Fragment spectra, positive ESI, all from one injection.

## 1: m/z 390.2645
1) mz[57.071] = 92 C4H9+
2) mz[71.086] = 151 C5H11+
3) mz[149.024] = 999 C8H5O3+
4) mz[167.034] = 169 C8H7O4+
5) mz[372.254] = 259 C23H34NO3+ loss of H2O
6) mz[373.256] = 78
7) mz[390.266] = 756 C23H36NO4+ precursor
-> The ion is C23H36NO4+. Estimated probability 1.00. RT = 1032 s

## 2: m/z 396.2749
1) mz[56.050] = 144 C3H6N+
2) mz[57.071] = 187 C4H9+
3) mz[67.055] = 128 C5H7+
4) mz[74.061] = 616 C3H8NO+
5) mz[79.055] = 101 C6H7+
6) mz[81.071] = 178 C6H9+
7) mz[85.066] = 195 C5H9O+
8) mz[93.071] = 127 C7H9+
9) mz[95.086] = 149 C7H11+
10) mz[102.056] = 382 C4H8NO2+
11) mz[120.066] = 847 C4H10NO3+
12) mz[151.112] = 290 C10H15O+
13) mz[277.217] = 161 C18H29O2+
14) mz[293.212] = 446 C18H29O3+
15) mz[294.214] = 133
16) mz[378.267] = 503 C22H36NO4+ loss of H2O
17) mz[379.267] = 119
18) mz[396.278] = 999 C22H38NO5+ precursor
-> Likely formula C22H37NO5 ([M+H]+, ion C22H38NO5+). Estimated probability 0.89. RT = 1021 s

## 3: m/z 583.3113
1) mz[71.014] = 14 C3H3O2+
2) mz[112.038] = 37 C3H7NNaO2+
3) mz[161.996] = 16
4) mz[253.116] = 142 C7H17N4O6+
5) mz[306.181] = 22 C14H25N3NaO3+
6) mz[339.173] = 18 C20H23N2O3+
7) mz[352.186] = 82 C15H27N3NaO5+
8) mz[367.162] = 113 C16H26NNaO7+•
9) mz[368.165] = 27
10) mz[385.175] = 255 C19H26N2NaO5+
11) mz[386.177] = 62
12) mz[394.880] = 18
13) mz[438.241] = 22
14) mz[466.233] = 102 C24H33N3NaO5+
15) mz[467.236] = 26
16) mz[484.242] = 222
17) mz[485.246] = 67
18) mz[583.313] = 999 C29H44N4NaO7+ precursor
-> Likely formula C29H44N4O7 ([M+Na]+, ion C29H44N4NaO7+). Estimated probability 0.95. RT = 1010 s

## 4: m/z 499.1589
1) mz[71.903] = 14
2) mz[224.015] = 17
3) mz[227.051] = 16
4) mz[271.043] = 19 C9H12NaO8+
5) mz[455.171] = 78 C23H28NaO8+ loss of CO2
6) mz[499.159] = 999 C24H28NaO10+ precursor
-> The ion is C24H28NaO10+. Estimated probability 0.96. RT = 1010 s

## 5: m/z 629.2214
1) mz[137.060] = 999 C8H9O2+
2) mz[138.063] = 88
3) mz[159.042] = 105 C8H8NaO2+
4) mz[247.058] = 450 C11H12NaO5+
5) mz[248.061] = 68
6) mz[493.169] = 35
7) mz[629.223] = 815 C30H38NaO13+ precursor
-> Likely formula C30H38O13 ([M+Na]+, ion C30H38NaO13+). Estimated probability 0.98. RT = 1015 s

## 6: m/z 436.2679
1) mz[81.071] = 26 C6H9+
2) mz[85.044] = 17
3) mz[105.964] = 19
4) mz[112.140] = 20
5) mz[121.102] = 21 C9H13+
6) mz[142.048] = 28 C4H9NNaO3+
7) mz[149.024] = 161 C8H5O3+
8) mz[167.035] = 26 C8H7O4+
9) mz[189.791] = 18
10) mz[335.220] = 80 C18H32NaO4+
11) mz[353.229] = 41
12) mz[374.267] = 64
13) mz[418.258] = 102 C22H37NNaO5+ loss of H2O
14) mz[419.259] = 38
15) mz[436.269] = 999 C22H39NNaO6+ precursor
-> Likely formula C22H39NO6 ([M+Na]+, ion C22H39NNaO6+). Estimated probability 0.94. RT = 1004 s

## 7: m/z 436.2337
1) mz[105.071] = 60 C8H9+
2) mz[118.042] = 50
3) mz[124.052] = 20
4) mz[133.065] = 102 C9H9O+
5) mz[135.081] = 31
6) mz[149.024] = 67 C8H5O3+
7) mz[150.068] = 42
8) mz[165.091] = 77 C10H13O2+
9) mz[179.070] = 46 C10H11O3+
10) mz[193.087] = 999 C11H13O3+
11) mz[194.090] = 146
12) mz[418.258] = 69
-> Likely formula C23H30O7 ([M+NH4]+, ion C23H34NO7+). Estimated probability 1.00. RT = 1025 s.
Possible structures for C23H30O7 [M+NH4]+ (probability): 25% C=CCc1cc(OC)c(OC(C)C(O)c2cc(OC)c(OC)c(OC)c2)c(OC)c1 | 9% C=CCc1cc(OC)c(OC(C)C(OC)c2cc(OC)c(O)c(OC)c2)c(OC)c1 (in silico) | 66% other

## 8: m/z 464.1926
1) mz[69.034] = 115 C4H5O+
2) mz[81.034] = 160 C5H5O+
3) mz[85.029] = 114 C4H5O2+
4) mz[97.029] = 87 C5H5O2+
5) mz[109.029] = 192 C6H5O2+
6) mz[127.040] = 141 C6H7O3+
7) mz[187.061] = 138 C8H11O5+
8) mz[197.096] = 66 C14H13O+
9) mz[211.076] = 64 C14H11O2+
10) mz[225.092] = 93 C15H13O2+
11) mz[243.049] = 88
12) mz[243.102] = 999 C15H15O3+
13) mz[244.105] = 173
14) mz[245.063] = 193
15) mz[267.102] = 221 C17H15O3+
16) mz[309.113] = 125
17) mz[333.113] = 114
18) mz[351.123] = 153 C21H19O5+
-> Likely formula C23H26O9 ([M+NH4]+, ion C23H30NO9+). Estimated probability 1.00. RT = 1023 s

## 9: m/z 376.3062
1) mz[69.070] = 76 C5H9+
2) mz[81.070] = 299 C6H9+
3) mz[91.055] = 90 C7H7+
4) mz[93.071] = 75 C7H9+
5) mz[95.086] = 257 C7H11+
6) mz[109.102] = 333 C8H13+
7) mz[119.086] = 72 C9H11+
8) mz[121.102] = 89 C9H13+
9) mz[123.117] = 112 C9H15+
10) mz[137.060] = 110 C8H9O2+
11) mz[203.129] = 468 C10H19O4+
12) mz[221.191] = 217
13) mz[277.217] = 433 C18H29O2+ loss of C2H13NO3
14) mz[295.227] = 999 C18H31O3+ loss of C2H11NO2
15) mz[296.230] = 280
16) mz[313.238] = 773 C18H33O4+ loss of C2H9NO
17) mz[314.242] = 364
18) mz[376.304] = 336 C20H42NO5+ precursor
-> Likely formula C20H38O5 ([M+NH4]+, ion C20H42NO5+). Estimated probability 0.91. RT = 1008 s.
Possible structures for C20H38O5 [M+NH4]+ (probability): 31% 10-(10-hydroxydecoxy)-10-oxodecanoic acid, O=C(O)CCCCCCCCC(=O)OCCCCCCCCCCO | 3% 14-(6-hydroxyhexoxy)-14-oxotetradecanoic acid, O=C(O)CCCCCCCCCCCCC(=O)OCCCCCCO | 66% other

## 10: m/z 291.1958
1) mz[67.055] = 116 C5H7+
2) mz[69.071] = 102 C5H9+
3) mz[79.055] = 121 C6H7+
4) mz[81.071] = 167 C6H9+
5) mz[91.055] = 124 C7H7+
6) mz[93.071] = 184 C7H9+
7) mz[95.050] = 106 C6H7O+
8) mz[95.086] = 170 C7H11+
9) mz[105.070] = 119 C8H9+
10) mz[107.050] = 537 C7H7O+
11) mz[119.086] = 137 C9H11+
12) mz[121.065] = 101 C8H9O+
13) mz[131.086] = 108 C10H11+
14) mz[135.081] = 133 C9H11O+
15) mz[149.097] = 368 C10H13O+
16) mz[273.186] = 441 C18H25O2+ loss of H2O
17) mz[274.189] = 117
18) mz[291.196] = 999 C18H27O3+ precursor
-> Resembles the [M+H]+ spectrum of FA 18:4;O (m/z 293.2111); the precursor differs by -H2. Formula C18H26O3, [M+H]+. Probably two fewer hydrogens (one more ring or double bond); the site is not known. The formula is firmer than the structure. RT = 1016 s

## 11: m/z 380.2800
1) mz[56.050] = 153 C3H6N+
2) mz[60.045] = 88
3) mz[67.055] = 91 C5H7+
4) mz[74.061] = 493 C3H8NO+
5) mz[79.055] = 99 C6H7+
6) mz[81.071] = 142 C6H9+
7) mz[91.055] = 66 C7H7+
8) mz[93.070] = 109 C7H9+
9) mz[95.086] = 98 C7H11+
10) mz[102.056] = 465 C4H8NO2+
11) mz[105.070] = 63 C8H9+
12) mz[106.051] = 136
13) mz[107.086] = 79 C8H11+
14) mz[120.066] = 999 C4H10NO3+
15) mz[261.222] = 108
16) mz[362.232] = 100
17) mz[362.270] = 76
18) mz[380.280] = 372 C22H38NO4+ precursor
-> Tentative: FA 18:3 amide of threonine (C22H37NO4, [M+H]+). (N-acyl amide). RT = 1024 s

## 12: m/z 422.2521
1) mz[110.022] = 6
2) mz[128.032] = 55 C3H7NNaO3+
3) mz[203.054] = 14 C6H12NaO6+
4) mz[317.209] = 89
5) mz[318.213] = 21
6) mz[335.220] = 37
7) mz[351.216] = 13 C18H32NaO5+ loss of C3H5NO
8) mz[360.251] = 31
9) mz[361.254] = 7
10) mz[386.232] = 14
11) mz[404.242] = 165 C21H35NNaO5+ loss of H2O
12) mz[405.246] = 38
13) mz[422.253] = 999 C21H37NNaO6+ precursor
-> Likely formula C21H37NO6 ([M+Na]+, ion C21H37NNaO6+). Estimated probability 0.98. RT = 1018 s

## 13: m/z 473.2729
1) mz[105.070] = 6
2) mz[185.043] = 27 C6H10NaO5+
3) mz[203.053] = 76 C6H12NaO6+
4) mz[255.738] = 7
5) mz[311.220] = 183 C16H32NaO4+
6) mz[312.224] = 35
7) mz[319.011] = 6
8) mz[473.274] = 999 C22H42NaO9+ precursor
-> Likely formula C22H42O9 ([M+Na]+, ion C22H42NaO9+). Estimated probability 0.99. RT = 1032 s

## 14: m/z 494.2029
1) mz[85.029] = 102 C4H5O2+
2) mz[97.029] = 39
3) mz[105.019] = 40 C3H5O4+
4) mz[105.070] = 802 C8H9+
5) mz[106.074] = 65
6) mz[127.040] = 82 C6H7O3+
7) mz[137.060] = 68 C8H9O2+
8) mz[145.050] = 39
9) mz[151.076] = 288 C9H11O2+
10) mz[159.029] = 34
11) mz[229.123] = 999 C15H17O2+
12) mz[230.126] = 173
13) mz[253.123] = 159 C17H17O2+
14) mz[254.126] = 39
15) mz[271.133] = 111 C17H19O3+
16) mz[295.133] = 77 C19H19O3+
17) mz[337.144] = 63
18) mz[441.156] = 38
-> Likely formula C24H28O10 ([M+NH4]+, ion C24H32NO10+). Class: Stilbenes. Estimated probability 0.99. RT = 1008 s

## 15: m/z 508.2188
1) mz[81.034] = 88 C5H5O+
2) mz[81.071] = 61 C6H9+
3) mz[85.029] = 336 C4H5O2+
4) mz[101.024] = 175 C4H5O3+
5) mz[103.039] = 145 C4H7O3+
6) mz[105.070] = 999 C8H9+
7) mz[127.039] = 160 C6H7O3+
8) mz[137.059] = 83 C8H9O2+
9) mz[145.050] = 125 C6H9O4+
10) mz[151.076] = 264 C9H11O2+
11) mz[203.055] = 106 C8H11O6+
12) mz[229.123] = 925 C15H17O2+
13) mz[230.126] = 126
14) mz[253.123] = 259 C17H17O2+
15) mz[265.217] = 93 C17H29O2+
16) mz[271.134] = 212 C17H19O3+
17) mz[295.133] = 144
18) mz[337.144] = 145
-> Likely formula C25H30O10 ([M+NH4]+, ion C25H34NO10+). Estimated probability 0.99. RT = 1032 s

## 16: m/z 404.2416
1) mz[56.050] = 12
2) mz[74.061] = 61 C3H8NO+
3) mz[81.070] = 15
4) mz[95.086] = 12
5) mz[102.055] = 41 C4H8NO2+
6) mz[107.086] = 14
7) mz[112.037] = 14
8) mz[120.066] = 120 C4H10NO3+
9) mz[137.060] = 13
10) mz[296.198] = 23
11) mz[297.184] = 25 C18H26NaO2+
12) mz[315.194] = 104 C18H28NaO3+ loss of C3H7NO2
13) mz[316.199] = 23
14) mz[368.282] = 41
15) mz[386.231] = 477 C21H33NNaO4+ loss of H2O
16) mz[386.284] = 17
17) mz[387.232] = 99
18) mz[404.242] = 999 C21H35NNaO5+ precursor
-> Likely formula C21H35NO5 ([M+Na]+, ion C21H35NNaO5+). Estimated probability 0.98. RT = 1032 s

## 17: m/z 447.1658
1) mz[69.034] = 150 C4H5O+
2) mz[81.034] = 201 C5H5O+
3) mz[85.029] = 111 C4H5O2+
4) mz[90.056] = 82
5) mz[97.029] = 88 C5H5O2+
6) mz[109.029] = 215 C6H5O2+
7) mz[127.039] = 151 C6H7O3+
8) mz[187.061] = 192 C8H11O5+
9) mz[197.097] = 101 C14H13O+
10) mz[211.076] = 73 C14H11O2+
11) mz[243.102] = 999 C15H15O3+
12) mz[244.106] = 189
13) mz[267.102] = 183 C17H15O3+
14) mz[309.114] = 127 C19H17O4+
15) mz[333.113] = 80
16) mz[351.127] = 106
17) mz[366.263] = 81
18) mz[384.275] = 110
-> Likely formula C23H26O9 ([M+H]+, ion C23H27O9+). Estimated probability 0.99. RT = 1019 s

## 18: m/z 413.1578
1) mz[74.061] = 15
2) mz[102.055] = 21
3) mz[120.066] = 28
4) mz[201.052] = 50 C10H10NaO3+
5) mz[216.076] = 416 C11H13NaO3+•
6) mz[217.080] = 63
7) mz[396.275] = 20
8) mz[413.158] = 999 C21H26NaO7+ precursor
-> Likely formula C21H26O7 ([M+Na]+, ion C21H26NaO7+). Estimated probability 0.97. RT = 1024 s.
Possible structures for C21H26O7 [M+Na]+ (probability): 7% C=CCc1cc(OC)c(OC(CO)C(O)c2ccc(O)c(OC)c2)c(OC)c1 (in silico) | 6% C=CCc1cc(OC)c(OC(C)C(O)c2cc(O)c(O)c(OC)c2)c(OC)c1 (in silico) | 87% other

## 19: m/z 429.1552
1) mz[95.086] = 135 C7H11+
2) mz[103.040] = 184 C4H7O3+
3) mz[239.107] = 126 C16H15O2+
4) mz[252.079] = 120 C16H12O3+•
5) mz[255.102] = 431 C16H15O3+
6) mz[263.107] = 95
7) mz[267.102] = 999 C17H15O3+
8) mz[281.116] = 102
9) mz[305.119] = 271 C20H17O3+
10) mz[309.113] = 731 C19H17O4+
11) mz[333.113] = 560 C21H17O4+ loss of C2H8O4
12) mz[334.117] = 131
13) mz[351.124] = 673 C21H19O5+ loss of C2H6O3
14) mz[352.127] = 125
15) mz[366.264] = 96
16) mz[384.123] = 264 C21H20O7+•
17) mz[393.131] = 102
18) mz[411.145] = 115 C23H23O7+ loss of H2O
-> The ion is C23H25O8+. Estimated probability 0.94. RT = 1018 s

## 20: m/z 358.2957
1) mz[60.045] = 471 C2H6NO+
2) mz[67.055] = 210 C5H7+
3) mz[70.066] = 83 C4H8N+
4) mz[79.055] = 110 C6H7+
5) mz[81.071] = 117 C6H9+
6) mz[83.050] = 67 C5H7O+
7) mz[83.086] = 81 C6H11+
8) mz[93.071] = 199 C7H9+
9) mz[95.086] = 110 C7H11+
10) mz[99.081] = 109 C6H11O+
11) mz[107.050] = 84 C7H7O+
12) mz[109.066] = 79 C7H9O+
13) mz[109.102] = 131 C8H13+
14) mz[121.102] = 105 C9H13+
15) mz[133.102] = 100 C10H13+
16) mz[304.263] = 77
17) mz[340.284] = 114
18) mz[358.296] = 999 C20H40NO4+ precursor
-> The ion is C20H40NO4+. Estimated probability 0.98. RT = 1023 s

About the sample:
Organism: Cyrtopodium glutiniferum
Acquired on: Q Exactive Plus
Preparation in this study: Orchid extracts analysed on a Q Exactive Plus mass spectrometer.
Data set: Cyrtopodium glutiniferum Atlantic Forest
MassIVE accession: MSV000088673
